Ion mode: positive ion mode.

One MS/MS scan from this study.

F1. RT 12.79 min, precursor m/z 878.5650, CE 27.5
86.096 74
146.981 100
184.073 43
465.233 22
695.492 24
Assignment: [M+Na]+ of PC 42:9, C50H82NO8P. Another ion of the same compound would help confirm this.
Assigned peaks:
- 146.981 C2H5NaO4P+
- 86.096 C5H12N+
